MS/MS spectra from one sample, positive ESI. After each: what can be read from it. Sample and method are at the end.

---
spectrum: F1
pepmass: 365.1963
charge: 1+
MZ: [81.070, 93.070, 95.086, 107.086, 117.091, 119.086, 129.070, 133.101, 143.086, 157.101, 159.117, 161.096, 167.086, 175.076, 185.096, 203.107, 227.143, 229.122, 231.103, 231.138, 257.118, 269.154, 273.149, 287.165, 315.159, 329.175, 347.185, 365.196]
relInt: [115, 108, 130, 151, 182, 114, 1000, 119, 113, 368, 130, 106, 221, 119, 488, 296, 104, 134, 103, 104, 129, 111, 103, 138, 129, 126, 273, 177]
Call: C20H29O6+; most likely C20H28O6 as [M+H]+. No structure assigned. Estimated probability 0.94. tR 8.7 min.
Peak assignments: 365.196 = precursor; 347.185 = C20H27O5+; 329.175 = C20H25O4+; 315.159 = C19H23O4+; 287.165 = C18H23O3+; 273.149 = C17H21O3+; 269.154 = C18H21O2+; 231.138 = C15H19O2+; 231.103 = C14H15O3+; 229.122 = C15H17O2+; 227.143 = C16H19O+; 203.107 = C13H15O2+; 185.096 = C13H13O+; 175.076 = C11H11O2+; 167.086 = C13H11+; 161.096 = C11H13O+; 159.117 = C12H15+; 157.101 = C12H13+; 143.086 = C11H11+; 133.101 = C10H13+; 129.070 = C10H9+; 119.086 = C9H11+; 117.091 = C6H13O2+; 107.086 = C8H11+; 95.086 = C7H11+; 93.070 = C7H9+; 81.070 = C6H9+

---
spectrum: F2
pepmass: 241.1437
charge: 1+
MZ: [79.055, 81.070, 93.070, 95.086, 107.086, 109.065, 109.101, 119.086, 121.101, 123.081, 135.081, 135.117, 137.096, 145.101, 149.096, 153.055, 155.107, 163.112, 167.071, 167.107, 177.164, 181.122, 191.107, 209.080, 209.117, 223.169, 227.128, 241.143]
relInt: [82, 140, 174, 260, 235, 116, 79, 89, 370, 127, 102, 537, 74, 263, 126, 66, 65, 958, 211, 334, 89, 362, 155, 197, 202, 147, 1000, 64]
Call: C13H21O4+; most likely C13H20O4 as [M+H]+. No structure assigned. Estimated probability 0.91. tR 8.7 min.
Peak assignments: 241.143 = precursor; 227.128 = C12H19O4+; 209.117 = C12H17O3+; 191.107 = C12H15O2+; 181.122 = C11H17O2+; 167.107 = C10H15O2+; 167.071 = C9H11O3+; 163.112 = C11H15O+; 155.107 = C9H15O2+; 153.055 = C8H9O3+; 149.096 = C10H13O+; 145.101 = C11H13+; 137.096 = C9H13O+; 135.117 = C10H15+; 135.081 = C9H11O+; 123.081 = C8H11O+; 121.101 = C9H13+; 119.086 = C9H11+; 109.101 = C8H13+; 109.065 = C7H9O+; 107.086 = C8H11+; 95.086 = C7H11+; 93.070 = C7H9+; 81.070 = C6H9+; 79.055 = C6H7+

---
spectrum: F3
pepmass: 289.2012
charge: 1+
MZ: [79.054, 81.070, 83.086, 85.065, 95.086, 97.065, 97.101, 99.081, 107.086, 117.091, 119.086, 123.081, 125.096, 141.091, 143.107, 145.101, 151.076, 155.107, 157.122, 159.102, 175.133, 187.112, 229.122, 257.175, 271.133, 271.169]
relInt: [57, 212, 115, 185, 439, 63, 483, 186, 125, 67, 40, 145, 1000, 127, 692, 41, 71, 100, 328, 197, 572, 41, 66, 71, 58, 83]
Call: C15H29O5+; most likely C15H28O5 as [M+H]+. No structure assigned. Estimated probability 0.94. tR 8.7 min.
Peak assignments: 257.175 = C14H25O4+; 187.112 = C13H15O+; 175.133 = C9H19O3+; 159.102 = C8H15O3+; 157.122 = C9H17O2+; 155.107 = C9H15O2+; 151.076 = C9H11O2+; 145.101 = C11H13+; 143.107 = C8H15O2+; 141.091 = C8H13O2+; 125.096 = C8H13O+; 123.081 = C8H11O+; 119.086 = C9H11+; 117.091 = C6H13O2+; 107.086 = C8H11+; 99.081 = C6H11O+; 97.101 = C7H13+; 97.065 = C6H9O+; 95.086 = C7H11+; 85.065 = C5H9O+; 83.086 = C6H11+; 81.070 = C6H9+; 79.054 = C6H7+

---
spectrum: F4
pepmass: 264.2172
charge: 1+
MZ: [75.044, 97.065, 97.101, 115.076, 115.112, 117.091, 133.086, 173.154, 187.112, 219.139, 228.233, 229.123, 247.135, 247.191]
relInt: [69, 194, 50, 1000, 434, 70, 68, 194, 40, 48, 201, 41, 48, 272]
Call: C13H30NO4+; most likely C13H26O4 as [M+NH4]+. No structure assigned. Estimated probability 0.96. tR 8.7 min.
Peak assignments: 247.191 = C13H27O4+; 173.154 = C10H21O2+; 133.086 = C6H13O3+; 117.091 = C6H13O2+; 115.112 = C7H15O+; 115.076 = C6H11O2+; 97.101 = C7H13+; 97.065 = C6H9O+; 75.044 = C3H7O2+

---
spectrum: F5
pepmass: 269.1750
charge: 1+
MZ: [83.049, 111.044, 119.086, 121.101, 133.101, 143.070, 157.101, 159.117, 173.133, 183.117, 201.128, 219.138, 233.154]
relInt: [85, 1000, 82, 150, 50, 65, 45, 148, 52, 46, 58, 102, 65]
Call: C15H25O4+; most likely C15H24O4 as [M+H]+. No structure assigned. Estimated probability 0.75. tR 8.8 min.
Peak assignments: 233.154 = C15H21O2+; 219.138 = C14H19O2+; 201.128 = C14H17O+; 183.117 = C14H15+; 173.133 = C13H17+; 159.117 = C12H15+; 157.101 = C12H13+; 143.070 = C7H11O3+; 133.101 = C10H13+; 121.101 = C9H13+; 119.086 = C9H11+; 111.044 = C6H7O2+; 83.049 = C5H7O+

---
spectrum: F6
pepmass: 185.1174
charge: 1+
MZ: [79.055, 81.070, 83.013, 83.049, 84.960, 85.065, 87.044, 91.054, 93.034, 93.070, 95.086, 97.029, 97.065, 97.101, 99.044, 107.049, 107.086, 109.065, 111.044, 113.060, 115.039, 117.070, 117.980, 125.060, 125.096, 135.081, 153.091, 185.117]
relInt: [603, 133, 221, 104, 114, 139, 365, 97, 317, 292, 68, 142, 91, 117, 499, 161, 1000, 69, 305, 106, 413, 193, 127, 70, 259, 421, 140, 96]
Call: Composition C10H17O3+; not identified further. Estimated probability 0.99. tR 8.8 min.
Peak assignments: 185.117 = precursor; 153.091 = C9H13O2+; 135.081 = C9H11O+; 125.096 = C8H13O+; 125.060 = C7H9O2+; 117.070 = C9H9+; 115.039 = C5H7O3+; 113.060 = C6H9O2+; 111.044 = C6H7O2+; 109.065 = C7H9O+; 107.086 = C8H11+; 107.049 = C7H7O+; 99.044 = C5H7O2+; 97.101 = C7H13+; 97.065 = C6H9O+; 97.029 = C5H5O2+; 95.086 = C7H11+; 93.070 = C7H9+; 93.034 = C6H5O+; 91.054 = C7H7+; 87.044 = C4H7O2+; 85.065 = C5H9O+; 83.049 = C5H7O+; 83.013 = C4H3O2+; 81.070 = C6H9+; 79.055 = C6H7+

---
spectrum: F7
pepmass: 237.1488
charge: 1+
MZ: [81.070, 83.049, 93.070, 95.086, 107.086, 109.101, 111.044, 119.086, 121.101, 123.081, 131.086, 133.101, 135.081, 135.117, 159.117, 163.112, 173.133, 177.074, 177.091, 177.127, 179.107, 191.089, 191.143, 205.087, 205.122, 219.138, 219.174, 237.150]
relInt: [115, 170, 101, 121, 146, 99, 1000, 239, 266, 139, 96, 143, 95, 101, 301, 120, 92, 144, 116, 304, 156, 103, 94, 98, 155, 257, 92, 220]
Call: C14H21O3+; most likely C14H20O3 as [M+H]+. No structure assigned. Estimated probability 0.87. tR 8.8 min.
Peak assignments: 237.150 = precursor; 219.138 = C14H19O2+; 205.122 = C13H17O2+; 191.143 = C13H19O+; 179.107 = C11H15O2+; 177.127 = C12H17O+; 177.091 = C11H13O2+; 173.133 = C13H17+; 163.112 = C11H15O+; 159.117 = C12H15+; 135.117 = C10H15+; 135.081 = C9H11O+; 133.101 = C10H13+; 131.086 = C10H11+; 123.081 = C8H11O+; 121.101 = C9H13+; 119.086 = C9H11+; 111.044 = C6H7O2+; 109.101 = C8H13+; 107.086 = C8H11+; 95.086 = C7H11+; 93.070 = C7H9+; 83.049 = C5H7O+; 81.070 = C6H9+

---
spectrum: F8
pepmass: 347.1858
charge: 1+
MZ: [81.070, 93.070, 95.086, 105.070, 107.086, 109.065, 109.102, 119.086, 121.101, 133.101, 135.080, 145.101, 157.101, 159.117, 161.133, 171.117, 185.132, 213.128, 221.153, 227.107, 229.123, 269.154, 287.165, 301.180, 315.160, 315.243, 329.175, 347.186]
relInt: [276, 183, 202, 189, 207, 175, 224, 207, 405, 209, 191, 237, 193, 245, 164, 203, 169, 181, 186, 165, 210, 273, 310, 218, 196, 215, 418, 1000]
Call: Composition C20H27O5+; not identified further. Estimated probability 1.00. tR 8.8 min.
Peak assignments: 347.186 = precursor; 329.175 = C20H25O4+; 315.160 = C19H23O4+; 301.180 = C19H25O3+; 287.165 = C18H23O3+; 269.154 = C18H21O2+; 229.123 = C15H17O2+; 227.107 = C15H15O2+; 221.153 = C14H21O2+; 213.128 = C15H17O+; 185.132 = C14H17+; 171.117 = C13H15+; 161.133 = C12H17+; 159.117 = C12H15+; 157.101 = C12H13+; 145.101 = C11H13+; 135.080 = C9H11O+; 133.101 = C10H13+; 121.101 = C9H13+; 119.086 = C9H11+; 109.102 = C8H13+; 109.065 = C7H9O+; 107.086 = C8H11+; 105.070 = C8H9+; 95.086 = C7H11+; 93.070 = C7H9+; 81.070 = C6H9+

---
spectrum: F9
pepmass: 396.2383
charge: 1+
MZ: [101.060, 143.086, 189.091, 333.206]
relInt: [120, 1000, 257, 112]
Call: C21H34NO6+; most likely C21H30O6 as [M+NH4]+. No structure assigned. Estimated probability 0.93. tR 8.8 min.
Peak assignments: 333.206 = C20H29O4+; 189.091 = C12H13O2+; 143.086 = C11H11+; 101.060 = C5H9O2+

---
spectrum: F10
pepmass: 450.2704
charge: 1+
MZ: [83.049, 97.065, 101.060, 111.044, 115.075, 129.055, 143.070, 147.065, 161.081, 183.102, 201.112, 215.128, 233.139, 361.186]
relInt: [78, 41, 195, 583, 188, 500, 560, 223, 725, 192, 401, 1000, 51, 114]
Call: C21H40NO9+; most likely C21H36O9 as [M+NH4]+. No structure assigned. Estimated probability 0.98. tR 8.9 min.
Peak assignments: 361.186 = C17H29O8+; 233.139 = C11H21O5+; 215.128 = C11H19O4+; 201.112 = C10H17O4+; 183.102 = C10H15O3+; 161.081 = C7H13O4+; 147.065 = C6H11O4+; 143.070 = C7H11O3+; 129.055 = C6H9O3+; 115.075 = C6H11O2+; 111.044 = C6H7O2+; 101.060 = C5H9O2+; 97.065 = C6H9O+; 83.049 = C5H7O+

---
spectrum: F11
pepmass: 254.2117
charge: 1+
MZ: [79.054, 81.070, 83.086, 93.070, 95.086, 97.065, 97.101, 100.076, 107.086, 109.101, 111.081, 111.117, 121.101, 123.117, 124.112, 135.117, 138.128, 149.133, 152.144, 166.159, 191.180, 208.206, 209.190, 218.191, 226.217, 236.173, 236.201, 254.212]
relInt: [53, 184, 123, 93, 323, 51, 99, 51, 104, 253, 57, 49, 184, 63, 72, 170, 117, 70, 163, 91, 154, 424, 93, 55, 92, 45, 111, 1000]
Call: Composition C15H28NO2+; not identified further. Estimated probability 0.99. tR 8.9 min.
Peak assignments: 254.212 = precursor; 236.201 = C15H26NO+; 226.217 = C14H28NO+; 218.191 = C15H24N+; 209.190 = C14H25O+; 208.206 = C14H26N+; 191.180 = C14H23+; 166.159 = C11H20N+; 152.144 = C10H18N+; 149.133 = C11H17+; 138.128 = C9H16N+; 135.117 = C10H15+; 124.112 = C8H14N+; 123.117 = C9H15+; 121.101 = C9H13+; 111.117 = C8H15+; 111.081 = C7H11O+; 109.101 = C8H13+; 107.086 = C8H11+; 100.076 = C5H10NO+; 97.101 = C7H13+; 97.065 = C6H9O+; 95.086 = C7H11+; 93.070 = C7H9+; 83.086 = C6H11+; 81.070 = C6H9+; 79.054 = C6H7+

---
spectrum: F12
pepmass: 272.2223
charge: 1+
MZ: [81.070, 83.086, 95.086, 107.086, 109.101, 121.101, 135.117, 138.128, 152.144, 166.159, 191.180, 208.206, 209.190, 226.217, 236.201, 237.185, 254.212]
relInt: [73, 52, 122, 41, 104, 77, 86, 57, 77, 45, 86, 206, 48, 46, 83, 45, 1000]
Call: C15H30NO3+; most likely C15H29NO3 as [M+H]+. No structure assigned. Estimated probability 0.98. tR 8.9 min.
Peak assignments: 254.212 = C15H28NO2+; 237.185 = C15H25O2+; 236.201 = C15H26NO+; 226.217 = C14H28NO+; 209.190 = C14H25O+; 208.206 = C14H26N+; 191.180 = C14H23+; 166.159 = C11H20N+; 152.144 = C10H18N+; 138.128 = C9H16N+; 135.117 = C10H15+; 121.101 = C9H13+; 109.101 = C8H13+; 107.086 = C8H11+; 95.086 = C7H11+; 83.086 = C6H11+; 81.070 = C6H9+
Ranked candidates for C15H29NO3 [M+H]+: 15-amino-15-oxopentadecanoic acid, NC(=O)CCCCCCCCCCCCCC(=O)O (in silico): 0.16; something else: 0.84

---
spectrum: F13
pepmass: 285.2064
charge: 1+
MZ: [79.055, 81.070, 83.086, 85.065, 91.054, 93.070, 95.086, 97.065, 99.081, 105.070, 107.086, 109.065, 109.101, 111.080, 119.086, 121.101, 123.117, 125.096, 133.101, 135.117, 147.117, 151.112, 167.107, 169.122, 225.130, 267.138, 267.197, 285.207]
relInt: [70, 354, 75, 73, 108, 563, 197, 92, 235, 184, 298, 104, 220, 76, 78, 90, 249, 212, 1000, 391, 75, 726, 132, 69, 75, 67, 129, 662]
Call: Composition C16H29O4+; not identified further. Estimated probability 0.99. tR 8.9 min.
Peak assignments: 285.207 = precursor; 169.122 = C10H17O2+; 167.107 = C10H15O2+; 151.112 = C10H15O+; 147.117 = C11H15+; 135.117 = C10H15+; 133.101 = C10H13+; 125.096 = C8H13O+; 123.117 = C9H15+; 121.101 = C9H13+; 119.086 = C9H11+; 111.080 = C7H11O+; 109.101 = C8H13+; 109.065 = C7H9O+; 107.086 = C8H11+; 105.070 = C8H9+; 99.081 = C6H11O+; 97.065 = C6H9O+; 95.086 = C7H11+; 93.070 = C7H9+; 91.054 = C7H7+; 85.065 = C5H9O+; 83.086 = C6H11+; 81.070 = C6H9+; 79.055 = C6H7+

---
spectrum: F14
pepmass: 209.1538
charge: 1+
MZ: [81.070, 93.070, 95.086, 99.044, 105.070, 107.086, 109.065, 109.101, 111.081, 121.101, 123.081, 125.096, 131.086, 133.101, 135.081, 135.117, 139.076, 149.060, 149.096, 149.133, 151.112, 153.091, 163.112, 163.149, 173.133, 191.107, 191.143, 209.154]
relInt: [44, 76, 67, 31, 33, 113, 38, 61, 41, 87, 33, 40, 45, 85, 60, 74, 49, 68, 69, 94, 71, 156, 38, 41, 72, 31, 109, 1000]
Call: Composition C13H21O2+; not identified further. Estimated probability 1.00. tR 8.9 min.
Peak assignments: 209.154 = precursor; 191.143 = C13H19O+; 173.133 = C13H17+; 163.149 = C12H19+; 163.112 = C11H15O+; 153.091 = C9H13O2+; 151.112 = C10H15O+; 149.133 = C11H17+; 149.096 = C10H13O+; 139.076 = C8H11O2+; 135.117 = C10H15+; 135.081 = C9H11O+; 133.101 = C10H13+; 131.086 = C10H11+; 125.096 = C8H13O+; 123.081 = C8H11O+; 121.101 = C9H13+; 111.081 = C7H11O+; 109.101 = C8H13+; 109.065 = C7H9O+; 107.086 = C8H11+; 105.070 = C8H9+; 99.044 = C5H7O2+; 95.086 = C7H11+; 93.070 = C7H9+; 81.070 = C6H9+

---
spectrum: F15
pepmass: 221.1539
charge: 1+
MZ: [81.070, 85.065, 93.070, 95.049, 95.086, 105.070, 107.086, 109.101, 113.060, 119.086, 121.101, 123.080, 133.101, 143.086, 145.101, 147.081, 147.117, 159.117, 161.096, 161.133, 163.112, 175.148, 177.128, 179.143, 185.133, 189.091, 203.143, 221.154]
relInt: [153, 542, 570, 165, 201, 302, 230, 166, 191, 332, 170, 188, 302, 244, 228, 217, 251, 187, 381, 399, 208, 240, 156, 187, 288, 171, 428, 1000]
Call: Composition C14H21O2+; not identified further. Estimated probability 0.99. tR 8.9 min.
Peak assignments: 221.154 = precursor; 203.143 = C14H19O+; 185.133 = C14H17+; 179.143 = C12H19O+; 177.128 = C12H17O+; 175.148 = C13H19+; 163.112 = C11H15O+; 161.133 = C12H17+; 161.096 = C11H13O+; 159.117 = C12H15+; 147.117 = C11H15+; 147.081 = C10H11O+; 145.101 = C11H13+; 143.086 = C11H11+; 133.101 = C10H13+; 123.080 = C8H11O+; 121.101 = C9H13+; 119.086 = C9H11+; 113.060 = C6H9O2+; 109.101 = C8H13+; 107.086 = C8H11+; 105.070 = C8H9+; 95.086 = C7H11+; 95.049 = C6H7O+; 93.070 = C7H9+; 85.065 = C5H9O+; 81.070 = C6H9+

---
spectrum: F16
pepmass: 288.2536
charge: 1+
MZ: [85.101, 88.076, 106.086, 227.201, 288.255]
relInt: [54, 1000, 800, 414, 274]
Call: Putatively Lauryl diethanolamide (C16H33NO3, [M+H]+): CCCCCCCCCCCC(=O)N(CCO)CCO Chain, branch and double-bond positions are not determined. (Lipids and lipid-like molecules > Fatty Acyls). tR 8.9 min.
Peak assignments: 288.255 = precursor; 227.201 = C14H27O2+; 106.086 = C4H12NO2+; 88.076 = C4H10NO+; 85.101 = C6H13+

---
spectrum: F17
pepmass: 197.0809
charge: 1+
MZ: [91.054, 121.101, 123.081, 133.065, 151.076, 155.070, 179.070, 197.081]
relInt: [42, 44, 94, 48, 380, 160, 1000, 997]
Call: Level 2: Xanthoxylin | C10H12O4 | [M+H]+ | COc1cc(O)c(C(C)=O)c(OC)c1. Class: Organooxygen compounds. tR 8.9 min.
Peak assignments: 197.081 = precursor; 179.070 = C10H11O3+; 155.070 = C8H11O3+; 151.076 = C9H11O2+; 133.065 = C9H9O+; 123.081 = C8H11O+; 91.054 = C7H7+

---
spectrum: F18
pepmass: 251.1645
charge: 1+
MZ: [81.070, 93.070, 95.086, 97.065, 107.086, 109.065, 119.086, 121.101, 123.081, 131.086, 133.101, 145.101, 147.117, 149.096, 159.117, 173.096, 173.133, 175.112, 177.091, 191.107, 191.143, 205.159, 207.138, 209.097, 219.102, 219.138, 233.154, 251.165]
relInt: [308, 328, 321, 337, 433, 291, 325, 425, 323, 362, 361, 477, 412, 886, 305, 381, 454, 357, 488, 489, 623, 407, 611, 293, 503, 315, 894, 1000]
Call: Composition C15H23O3+; not identified further. Estimated probability 1.00. tR 9.0 min.
Peak assignments: 251.165 = precursor; 233.154 = C15H21O2+; 219.138 = C14H19O2+; 207.138 = C13H19O2+; 205.159 = C14H21O+; 191.143 = C13H19O+; 191.107 = C12H15O2+; 177.091 = C11H13O2+; 175.112 = C12H15O+; 173.133 = C13H17+; 173.096 = C12H13O+; 159.117 = C12H15+; 149.096 = C10H13O+; 147.117 = C11H15+; 145.101 = C11H13+; 133.101 = C10H13+; 131.086 = C10H11+; 123.081 = C8H11O+; 121.101 = C9H13+; 119.086 = C9H11+; 109.065 = C7H9O+; 107.086 = C8H11+; 97.065 = C6H9O+; 95.086 = C7H11+; 93.070 = C7H9+; 81.070 = C6H9+

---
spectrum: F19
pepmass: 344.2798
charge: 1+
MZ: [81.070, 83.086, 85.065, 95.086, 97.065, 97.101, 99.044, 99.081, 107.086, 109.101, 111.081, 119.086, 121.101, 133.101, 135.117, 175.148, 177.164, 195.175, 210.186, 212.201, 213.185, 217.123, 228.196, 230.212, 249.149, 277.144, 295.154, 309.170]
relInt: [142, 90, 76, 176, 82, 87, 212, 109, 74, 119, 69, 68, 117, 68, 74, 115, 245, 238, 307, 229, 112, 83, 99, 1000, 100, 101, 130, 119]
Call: Composition C19H38NO4+; not identified further. Estimated probability 0.96. tR 9.0 min.
Peak assignments: 230.212 = C13H28NO2+; 228.196 = C13H26NO2+; 213.185 = C13H25O2+; 212.201 = C13H26NO+; 210.186 = C13H24NO+; 195.175 = C13H23O+; 177.164 = C13H21+; 175.148 = C13H19+; 135.117 = C10H15+; 133.101 = C10H13+; 121.101 = C9H13+; 119.086 = C9H11+; 111.081 = C7H11O+; 109.101 = C8H13+; 107.086 = C8H11+; 99.081 = C6H11O+; 99.044 = C5H7O2+; 97.101 = C7H13+; 97.065 = C6H9O+; 95.086 = C7H11+; 85.065 = C5H9O+; 83.086 = C6H11+; 81.070 = C6H9+

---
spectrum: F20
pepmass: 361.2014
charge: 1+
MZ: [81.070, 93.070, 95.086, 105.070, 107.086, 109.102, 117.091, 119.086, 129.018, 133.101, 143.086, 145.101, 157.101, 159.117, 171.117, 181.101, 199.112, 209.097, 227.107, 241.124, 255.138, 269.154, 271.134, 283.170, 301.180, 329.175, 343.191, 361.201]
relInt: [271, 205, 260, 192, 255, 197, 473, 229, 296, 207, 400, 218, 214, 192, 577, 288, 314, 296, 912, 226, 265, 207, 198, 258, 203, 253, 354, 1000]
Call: Composition C21H29O5+; not identified further. Estimated probability 1.00. tR 9.1 min.
Peak assignments: 361.201 = precursor; 343.191 = C21H27O4+; 329.175 = C20H25O4+; 301.180 = C19H25O3+; 283.170 = C19H23O2+; 271.134 = C17H19O3+; 269.154 = C18H21O2+; 255.138 = C17H19O2+; 241.124 = C16H17O2+; 227.107 = C15H15O2+; 199.112 = C14H15O+; 181.101 = C14H13+; 171.117 = C13H15+; 159.117 = C12H15+; 157.101 = C12H13+; 145.101 = C11H13+; 143.086 = C11H11+; 133.101 = C10H13+; 129.018 = C5H5O4+; 119.086 = C9H11+; 117.091 = C6H13O2+; 109.102 = C8H13+; 107.086 = C8H11+; 105.070 = C8H9+; 95.086 = C7H11+; 93.070 = C7H9+; 81.070 = C6H9+

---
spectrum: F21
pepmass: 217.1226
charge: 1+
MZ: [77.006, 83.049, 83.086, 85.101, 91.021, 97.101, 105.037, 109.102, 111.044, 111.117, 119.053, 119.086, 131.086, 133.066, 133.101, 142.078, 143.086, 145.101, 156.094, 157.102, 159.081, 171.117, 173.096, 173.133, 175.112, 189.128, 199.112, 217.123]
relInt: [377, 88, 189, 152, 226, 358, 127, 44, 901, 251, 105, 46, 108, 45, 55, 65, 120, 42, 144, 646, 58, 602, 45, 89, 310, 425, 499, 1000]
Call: Composition C14H17O2+; not identified further. Estimated probability 0.99. tR 9.1 min.
Peak assignments: 217.123 = precursor; 199.112 = C14H15O+; 189.128 = C13H17O+; 175.112 = C12H15O+; 173.133 = C13H17+; 173.096 = C12H13O+; 171.117 = C13H15+; 159.081 = C11H11O+; 157.102 = C12H13+; 156.094 = C12H12+•; 145.101 = C11H13+; 143.086 = C11H11+; 133.101 = C10H13+; 131.086 = C10H11+; 119.086 = C9H11+; 111.044 = C6H7O2+; 109.102 = C8H13+; 97.101 = C7H13+; 85.101 = C6H13+; 83.086 = C6H11+; 83.049 = C5H7O+

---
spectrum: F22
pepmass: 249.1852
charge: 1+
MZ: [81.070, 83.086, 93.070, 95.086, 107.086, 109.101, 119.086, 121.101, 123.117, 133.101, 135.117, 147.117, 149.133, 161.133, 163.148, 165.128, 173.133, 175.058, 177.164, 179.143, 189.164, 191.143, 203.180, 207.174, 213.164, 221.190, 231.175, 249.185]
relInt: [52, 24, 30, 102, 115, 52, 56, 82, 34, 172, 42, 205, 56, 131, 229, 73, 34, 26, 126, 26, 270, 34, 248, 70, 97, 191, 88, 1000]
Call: Composition C16H25O2+; not identified further. Estimated probability 1.00. tR 9.1 min.
Peak assignments: 249.185 = precursor; 231.175 = C16H23O+; 221.190 = C15H25O+; 213.164 = C16H21+; 207.174 = C14H23O+; 203.180 = C15H23+; 191.143 = C13H19O+; 189.164 = C14H21+; 179.143 = C12H19O+; 177.164 = C13H21+; 173.133 = C13H17+; 165.128 = C11H17O+; 163.148 = C12H19+; 161.133 = C12H17+; 149.133 = C11H17+; 147.117 = C11H15+; 135.117 = C10H15+; 133.101 = C10H13+; 123.117 = C9H15+; 121.101 = C9H13+; 119.086 = C9H11+; 109.101 = C8H13+; 107.086 = C8H11+; 95.086 = C7H11+; 93.070 = C7H9+; 83.086 = C6H11+; 81.070 = C6H9+

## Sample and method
Source given for the study: environmental samples
MS platform: Q Exactive
Study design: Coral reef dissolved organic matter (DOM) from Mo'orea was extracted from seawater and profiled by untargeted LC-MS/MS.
Material: seawater DOM (PPL extract)
Setting: coral reef, Mo'orea
Method: Q Exactive LC-MS/MS, PPL extract
Data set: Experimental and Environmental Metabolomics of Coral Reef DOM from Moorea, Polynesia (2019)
